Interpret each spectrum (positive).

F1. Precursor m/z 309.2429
69.0703:100 (C5H9+), 83.0858:99 (C6H11+), 95.0857:98 (C7H11+), 109.1014:91 (C8H13+), 97.1014:86 (C7H13+), 81.0701:74 (C6H9+), 123.1170:62 (C9H15+), 57.0704:61 (C4H9+), 121.1014:49, 71.0859:41 (C5H11+), 107.0857:41 (C8H11+), 111.1170:38 (C8H15+), 137.1327:34 (C10H17+), 55.0548:32 (C4H7+), 135.1171:32 (C10H15+), 85.1014:31 (C6H13+), 161.1328:30 (C12H17+), 147.1171:29 (C11H15+), 67.0546:27 (C5H7+), 277.2168:26 (C18H29O2+), 119.0857:26 (C9H11+), 93.0701:25 (C7H9+), 165.1275:24 (C11H17O+), 149.1327:23 (C11H17+), 151.1122:23 (C10H15O+), 249.2584:23, 273.2580:22, 133.1014:22 (C10H13+), 179.1432:21 (C12H19O+), 99.0806:19 (C6H11O+), 151.1484:19 (C11H19+), 139.1121:19 (C9H15O+), 163.1483:18 (C12H19+), 175.1482:18 (C13H19+), 207.1747:17 (C14H23O+), 105.0701:17 (C8H9+)
Interpretation: Ion formula C19H33O3+; adduct and structure open. Class: Fatty Acyls. Confidence 1.00. RT 342 s.

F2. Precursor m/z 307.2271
275.2009:100 (C18H27O2+), 307.2269:37 (C19H31O3+ precursor), 81.0702:22 (C6H9+), 133.1014:21 (C10H13+), 147.1172:18 (C11H15+), 276.2043:18, 95.0857:18 (C7H11+), 69.0703:18 (C5H9+), 105.0701:17 (C8H9+), 67.0547:15 (C5H7+), 121.1014:15, 93.0700:15 (C7H9+), 257.1904:14 (C18H25O+), 109.1013:14 (C8H13+), 151.1121:14 (C10H15O+), 119.0857:13 (C9H11+), 135.1171:12 (C10H15+), 145.1014:12 (C11H13+), 107.0857:12 (C8H11+), 131.0858:11 (C10H11+), 83.0857:10 (C6H11+), 159.1170:10 (C12H15+), 91.0544:8 (C7H7+), 79.0545:8 (C6H7+), 149.0963:8 (C10H13O+), 137.0964:7 (C9H13O+), 173.1328:7 (C13H17+), 123.1169:7 (C9H15+), 55.0548:7 (C4H7+), 277.2168:7, 123.0805:7 (C8H11O+), 163.1118:7 (C11H15O+), 161.1329:6 (C12H17+), 95.0492:6 (C6H7O+), 97.0649:6 (C6H9O+), 125.0963:6 (C8H13O+)
Interpretation: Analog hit: FA 18:2;O3 | [M+H-2H2O]+ | delta +14.0157 | +CH2. That gives C19H31O3+. Reads as one more CH2 (methylated form or homolog). Treat the relationship as a lead only. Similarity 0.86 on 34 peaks. RT 344 s.

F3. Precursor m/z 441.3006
151.0756:100 (C9H11O2+), 191.1069:35 (C12H15O2+), 95.0857:30 (C7H11+), 81.0702:24 (C6H9+), 109.1014:24 (C8H13+), 107.0857:16 (C8H11+), 121.1013:14, 123.1171:14 (C9H15+), 135.1171:13 (C10H15+), 93.0701:12 (C7H9+), 147.1171:11 (C11H15+), 119.0857:11 (C9H11+), 165.0912:10 (C10H13O2+), 189.0911:10 (C12H13O2+), 69.0703:10 (C5H9+), 133.1015:10 (C10H13+), 85.0286:9 (C4H5O2+), 177.0915:9 (C11H13O2+), 149.0963:9 (C10H13O+), 149.1328:9 (C11H17+), 189.1277:8 (C13H17O+), 152.0789:8, 161.1329:8 (C12H17+), 70.0655:8, 175.0758:7 (C11H11O2+), 151.1120:7 (C10H15O+), 217.1226:6 (C14H17O2+), 203.1068:6 (C13H15O2+), 97.1013:6 (C7H13+), 123.0806:5 (C8H11O+), 145.1013:5 (C11H13+), 175.1485:5 (C13H19+), 175.1118:5 (C12H15O+), 163.1482:5 (C12H19+), 67.0546:5 (C5H7+), 90.9768:5
Interpretation: Ion formula probably C28H41O4+. Class: Prenol lipids. Confidence 0.69. RT 349 s.
Chance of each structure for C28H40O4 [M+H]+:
- 0.33 13'-carboxy-gamma-tocotrienol, CC(=CCCC(C)=CCCC1(C)CCc2cc(O)c(C)c(C)c2O1)CCC=C(C)C(=O)O
- 0.05 CC(=CCCC1(C)CCc2cc(O)cc(C)c2O1)CCC=C(C)CC(C)C=C(C)C(=O)O
- 0.03 CC(=CCCC(C)=CCCC1(C)CCc2c(C)c(O)cc(C)c2O1)CCC=C(C)C(=O)O
- 0.59 none of these

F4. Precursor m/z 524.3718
184.0735:100 (C5H15NO4P+), 104.1071:87 (C5H14NO+), 86.0966:23 (C5H12N+), 353.3058:11 (C22H41O3+), 125.0000:7 (C2H6O4P+), 185.0769:7, 327.2902:6 (C20H39O3+), 81.0702:6 (C6H9+), 60.0813:6 (C3H10N+), 95.0857:5 (C7H11+), 109.1013:5 (C8H13+), 57.0704:4, 105.1106:4, 69.0703:3, 67.0547:3, 155.0104:3, 165.0914:3, 83.0857:3, 455.3346:3, 71.0859:3, 524.3710:3 (C26H55NO7P+ precursor), 89.0598:3, 98.9842:2, 97.1012:2, 135.1169:2, 341.3055:2, 123.1171:2, 55.0549:2, 121.1013:2, 87.1000:2
Interpretation: [M+H]+ of LPC 18:0, C26H54NO7P (rule-based lipid annotation). The spectrum gives chain length, not branching or attachment site. RT 351 s.

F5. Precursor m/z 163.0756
105.0337:100 (C7H5O+), 163.0756:30 (C10H11O2+ precursor), 57.0704:16, 89.0600:15, 55.0548:9 (C4H7+), 106.0371:8, 116.0708:5, 107.0704:4, 101.0963:3, 83.0858:2
Interpretation: Ion formula C10H11O2+; adduct and structure open. Possibly formed in the source. Confidence 1.00. RT 378 s.

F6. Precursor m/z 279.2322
279.2324:100 (C18H31O2+ precursor), 95.0857:74 (C7H11+), 81.0702:69 (C6H9+), 71.0859:51 (C5H11+), 147.1171:47 (C11H15+), 67.0547:45 (C5H7+), 99.0806:35 (C6H11O+), 109.1014:28 (C8H13+), 121.1014:24, 261.2217:22 (C18H29O+), 93.0701:21 (C7H9+), 85.1014:21 (C6H13+), 69.0703:20 (C5H9+), 133.1014:20 (C10H13+), 113.0963:20 (C7H13O+), 149.0236:19, 123.1171:19 (C9H15+), 107.0857:18 (C8H11+), 83.0858:17 (C6H11+), 165.1278:16 (C11H17O+), 135.1171:16 (C10H15+), 79.0545:15 (C6H7+), 149.1329:14 (C11H17+), 163.1121:13 (C11H15O+), 119.0859:12 (C9H11+), 97.0650:12 (C6H9O+), 243.2112:12 (C18H27+), 153.1277:12 (C10H17O+), 91.0544:11 (C7H7+), 131.0857:11 (C10H11+), 139.1120:11 (C9H15O+), 57.0704:11 (C4H9+), 145.1016:10 (C11H13+), 90.9768:10, 167.1433:10 (C11H19O+), 159.1172:10
Interpretation: Ion formula C18H31O2+; adduct and structure open. Class: Fatty Acyls. Confidence 1.00. RT 383 s.

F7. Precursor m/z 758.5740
184.0735:100 (C5H15NO4P+), 89.0598:14, 86.0966:12 (C5H12N+), 59.0497:11 (C3H7O+), 133.0861:5, 125.0000:5 (C2H6O4P+), 185.0770:4, 60.0813:3, 103.0755:3, 87.0443:3, 101.0598:3, 73.0288:3, 147.1018:2
Interpretation: C42H81NO8P+; most likely C42H80NO8P as [M+H]+. No structure assigned. Class: Glycerophospholipids. Confidence 0.99. RT 389 s.

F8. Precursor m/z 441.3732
165.0913:100 (C10H13O2+), 95.0856:54 (C7H11+), 109.1014:51 (C8H13+), 107.0856:44 (C8H11+), 81.0701:41 (C6H9+), 135.1171:41 (C10H15+), 121.1013:38, 93.0700:35 (C7H9+), 203.1072:31 (C13H15O2+), 149.1328:28 (C11H17+), 164.0835:28 (C10H12O2+•), 133.1011:28 (C10H13+), 119.0858:27 (C9H11+), 205.1226:27 (C13H17O2+), 123.1170:26 (C9H15+), 105.0700:25 (C8H9+), 147.1171:24 (C11H15+), 69.0703:22 (C5H9+), 90.9768:19, 189.1640:17 (C14H21+), 159.1171:17 (C12H15+), 163.1483:16 (C12H19+), 166.0946:16, 83.0857:15 (C6H11+), 175.1484:15 (C13H19+), 161.1327:15 (C12H17+), 187.1484:14 (C14H19+), 145.1015:14 (C11H13+), 217.1955:14 (C16H25+), 177.1640:11 (C13H21+), 201.1642:11 (C15H21+), 67.0546:11 (C5H7+), 83.0493:10 (C5H7O+), 215.1795:9 (C16H23+), 55.0548:9 (C4H7+), 97.1014:9 (C7H13+)
Interpretation: Ion formula C30H49O2+; adduct and structure open. Class: Prenol lipids. Confidence 1.00. RT 395 s.

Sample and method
Organism or sample type: Mus musculus
Acquired on: Q Exactive
Method: C18 positive mode DDA Q Exactive
Material: feces
Data set: Maternal Infant Mouse Antibiotics
Tags: antibiotics, milk
